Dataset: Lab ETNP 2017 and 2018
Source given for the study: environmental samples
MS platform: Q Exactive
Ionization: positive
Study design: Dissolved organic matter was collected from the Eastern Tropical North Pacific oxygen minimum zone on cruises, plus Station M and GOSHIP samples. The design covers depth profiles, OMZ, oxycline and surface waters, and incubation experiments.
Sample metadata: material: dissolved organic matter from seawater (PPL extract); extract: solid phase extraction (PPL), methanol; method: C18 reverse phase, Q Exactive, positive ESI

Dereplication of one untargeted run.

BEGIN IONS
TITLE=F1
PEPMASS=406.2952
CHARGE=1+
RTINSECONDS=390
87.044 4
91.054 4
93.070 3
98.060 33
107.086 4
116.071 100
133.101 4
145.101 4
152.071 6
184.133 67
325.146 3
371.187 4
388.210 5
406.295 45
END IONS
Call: Composition C24H40NO4+; not identified further.
Peak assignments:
m/z 98.060 C5H8NO+
m/z 116.071 C5H10NO2+
m/z 152.071 C8H10NO2+
m/z 184.133 C10H18NO2+
m/z 406.295 C24H40NO4+ (precursor)

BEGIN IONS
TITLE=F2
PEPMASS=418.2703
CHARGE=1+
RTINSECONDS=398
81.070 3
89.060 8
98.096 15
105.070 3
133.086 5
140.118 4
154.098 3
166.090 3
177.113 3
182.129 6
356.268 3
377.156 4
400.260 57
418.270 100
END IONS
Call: Ion C23H36N3O4+, likely [M+H]+ of C23H35N3O4; structure open.
Peak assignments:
m/z 81.070 C6H9+
m/z 98.096 C6H12N+
m/z 105.070 C8H9+
m/z 140.118 C7H14N3+
m/z 154.098 C7H12N3O+
m/z 182.129 C9H16N3O+
m/z 400.260 C23H34N3O3+ loss of H2O
m/z 418.270 C23H36N3O4+ (precursor)

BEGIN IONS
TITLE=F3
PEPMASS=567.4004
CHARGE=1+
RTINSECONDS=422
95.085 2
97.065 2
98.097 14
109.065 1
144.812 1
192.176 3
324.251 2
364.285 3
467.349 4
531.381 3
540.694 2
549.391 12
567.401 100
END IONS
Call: Formula C31H54N2O7 ([M+H]+), rings plus double bonds: 6. No structure assigned.
Peak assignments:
m/z 95.085 C7H11+
m/z 97.065 C6H9O+
m/z 98.097 C6H12N+
m/z 109.065 C7H9O+
m/z 364.285 C22H38NO3+
m/z 467.349 C26H47N2O5+ loss of C5H8O2
m/z 531.381 C31H51N2O5+ loss of 2 H2O
m/z 549.391 C31H53N2O6+ loss of H2O
m/z 567.401 C31H55N2O7+ (precursor)

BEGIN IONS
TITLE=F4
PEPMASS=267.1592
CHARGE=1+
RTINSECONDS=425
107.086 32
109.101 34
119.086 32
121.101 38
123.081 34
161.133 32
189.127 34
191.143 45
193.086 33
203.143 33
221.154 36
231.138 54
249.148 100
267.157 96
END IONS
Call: No annotation.

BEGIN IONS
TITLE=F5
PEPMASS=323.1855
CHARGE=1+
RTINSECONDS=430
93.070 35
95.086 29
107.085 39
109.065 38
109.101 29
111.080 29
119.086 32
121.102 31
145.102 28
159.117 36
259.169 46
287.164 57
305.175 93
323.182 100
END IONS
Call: No annotation.

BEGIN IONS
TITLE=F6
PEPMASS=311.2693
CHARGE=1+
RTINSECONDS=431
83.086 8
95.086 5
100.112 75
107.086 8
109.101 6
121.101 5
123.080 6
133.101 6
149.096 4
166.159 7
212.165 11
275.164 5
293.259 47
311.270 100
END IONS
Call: Composition C18H35N2O2+; not identified further.
Peak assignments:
m/z 83.086 C6H11+
m/z 95.086 C7H11+
m/z 100.112 C6H14N+
m/z 107.086 C8H11+
m/z 109.101 C8H13+
m/z 121.101 C9H13+ loss of C9H22N2O2
m/z 123.080 C8H11O+ loss of C10H24N2O
m/z 133.101 C10H13+ loss of C8H22N2O2
m/z 149.096 C10H13O+ loss of C8H22N2O
m/z 166.159 C11H20N+ loss of C7H15NO2
m/z 212.165 C12H22NO2+ loss of C6H13N
m/z 293.259 C18H33N2O+ loss of H2O
m/z 311.270 C18H35N2O2+ (precursor)

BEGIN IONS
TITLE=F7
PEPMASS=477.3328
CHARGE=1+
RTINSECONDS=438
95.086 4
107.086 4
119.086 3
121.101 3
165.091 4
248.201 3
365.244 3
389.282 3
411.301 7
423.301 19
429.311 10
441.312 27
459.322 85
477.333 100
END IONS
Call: Composition C27H45N2O5+; not identified further.
Peak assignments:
m/z 95.086 C7H11+
m/z 107.086 C8H11+
m/z 165.091 C10H13O2+
m/z 248.201 C16H26NO+
m/z 411.301 C26H39N2O2+ loss of CH6O3
m/z 423.301 C27H39N2O2+ loss of 3 H2O
m/z 429.311 C26H41N2O3+ loss of CH4O2
m/z 441.312 C27H41N2O3+ loss of 2 H2O
m/z 459.322 C27H43N2O4+ loss of H2O
m/z 477.333 C27H45N2O5+ (precursor)

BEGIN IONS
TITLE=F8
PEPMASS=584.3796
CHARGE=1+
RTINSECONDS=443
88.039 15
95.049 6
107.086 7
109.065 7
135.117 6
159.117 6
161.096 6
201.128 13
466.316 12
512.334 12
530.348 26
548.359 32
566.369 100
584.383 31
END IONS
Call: Ion C31H54NO9+, likely [M+H]+ of C31H53NO9; structure open.
Peak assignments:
m/z 88.039 C3H6NO2+
m/z 95.049 C6H7O+
m/z 107.086 C8H11+
m/z 109.065 C7H9O+
m/z 135.117 C10H15+
m/z 159.117 C12H15+
m/z 161.096 C11H13O+
m/z 201.128 C14H17O+
m/z 466.316 C26H44NO6+ loss of C5H10O3
m/z 512.334 C28H48O8+•
m/z 530.348 C31H48NO6+ loss of 3 H2O
m/z 548.359 C31H50NO7+ loss of 2 H2O
m/z 566.369 C31H52NO8+ loss of H2O
m/z 584.383 C31H54NO9+ (precursor)

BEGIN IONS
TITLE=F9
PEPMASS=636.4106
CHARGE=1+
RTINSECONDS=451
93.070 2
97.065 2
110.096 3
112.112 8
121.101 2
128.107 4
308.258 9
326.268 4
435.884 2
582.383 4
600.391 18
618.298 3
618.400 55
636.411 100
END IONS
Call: Best ion formula, uncertain: C35H58NO9+. This ion alone may not settle the call.
Peak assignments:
m/z 110.096 C7H12N+
m/z 112.112 C7H14N+
m/z 121.101 C9H13+
m/z 128.107 C7H14NO+
m/z 308.258 C19H34NO2+
m/z 600.391 C35H54NO7+ loss of 2 H2O
m/z 618.400 C35H56NO8+ loss of H2O
m/z 636.411 C35H58NO9+ (precursor)

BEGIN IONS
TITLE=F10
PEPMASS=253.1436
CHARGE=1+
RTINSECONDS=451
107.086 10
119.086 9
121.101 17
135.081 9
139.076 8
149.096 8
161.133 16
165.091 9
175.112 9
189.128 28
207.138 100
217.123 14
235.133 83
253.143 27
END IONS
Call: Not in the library, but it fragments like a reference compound (CC(C(=O)O)=C1CCC2(C)CCC(O)C(C)C2C1=O) offset by -14.0157 = -CH2. That gives C14H20O4 ([M+H]+). Suggests one CH2 fewer (demethylated form or lower homolog). Treat the relationship as a lead only.
Peak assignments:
m/z 107.086 C8H11+ loss of C6H10O4
m/z 119.086 C9H11+ loss of C5H10O4
m/z 121.101 C9H13+ loss of C5H8O4
m/z 135.081 C9H11O+ loss of C5H10O3
m/z 149.096 C10H13O+ loss of C4H8O3
m/z 161.133 C12H17+ loss of C2H4O4
m/z 175.112 C12H15O+ loss of C2H6O3
m/z 189.128 C13H17O+ loss of CH2O2 + H2O
m/z 207.138 C13H19O2+ loss of CH2O2
m/z 217.123 C14H17O2+ loss of 2 H2O
m/z 235.133 C14H19O3+ loss of H2O
m/z 253.143 C14H21O4+ (precursor)

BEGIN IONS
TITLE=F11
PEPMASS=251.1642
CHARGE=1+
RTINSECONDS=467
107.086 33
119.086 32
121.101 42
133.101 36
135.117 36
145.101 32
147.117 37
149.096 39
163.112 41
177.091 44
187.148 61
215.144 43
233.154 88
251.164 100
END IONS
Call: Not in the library, but it fragments like Damsin (C=C1C(=O)OC2C1CCC(C)C1CCC(=O)C12C) offset by +2.0157 = +H2. Ion C15H23O3+, neutral C15H22O3. Suggests two more hydrogens (a reduced form). The link is tentative.
Peak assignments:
m/z 107.086 C8H11+ loss of C7H12O3
m/z 119.086 C9H11+ loss of C6H12O3
m/z 121.101 C9H13+ loss of C6H10O3
m/z 133.101 C10H13+ loss of C5H10O3
m/z 135.117 C10H15+ loss of C5H8O3
m/z 145.101 C11H13+ loss of C4H10O3
m/z 147.117 C11H15+ loss of C4H8O3
m/z 149.096 C10H13O+ loss of C5H10O2
m/z 163.112 C11H15O+ loss of C4H8O2
m/z 177.091 C11H13O2+ loss of C4H10O
m/z 187.148 C14H19+ loss of CH2O2 + H2O
m/z 215.144 C15H19O+ loss of 2 H2O
m/z 233.154 C15H21O2+ loss of H2O
m/z 251.164 C15H23O3+ (precursor)

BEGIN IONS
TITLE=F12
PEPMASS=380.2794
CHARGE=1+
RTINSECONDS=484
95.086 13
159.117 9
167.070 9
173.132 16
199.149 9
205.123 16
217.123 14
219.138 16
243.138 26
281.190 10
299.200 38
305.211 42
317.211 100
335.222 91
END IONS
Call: Ion C22H38NO4+, likely [M+NH4]+ of C22H34O4; structure open.
Peak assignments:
m/z 95.086 C7H11+
m/z 159.117 C12H15+
m/z 167.070 C9H11O3+
m/z 173.132 C13H17+
m/z 199.149 C15H19+ loss of C7H19NO4
m/z 205.123 C13H17O2+ loss of C9H21NO2
m/z 219.138 C14H19O2+ loss of C8H19NO2
m/z 281.190 C20H25O+ loss of C2H13NO3
m/z 299.200 C20H27O2+ loss of C2H11NO2
m/z 305.211 C19H29O3+ loss of C3H9NO
m/z 317.211 C20H29O3+ loss of C2H9NO
m/z 335.222 C20H31O4+ loss of C2H7N
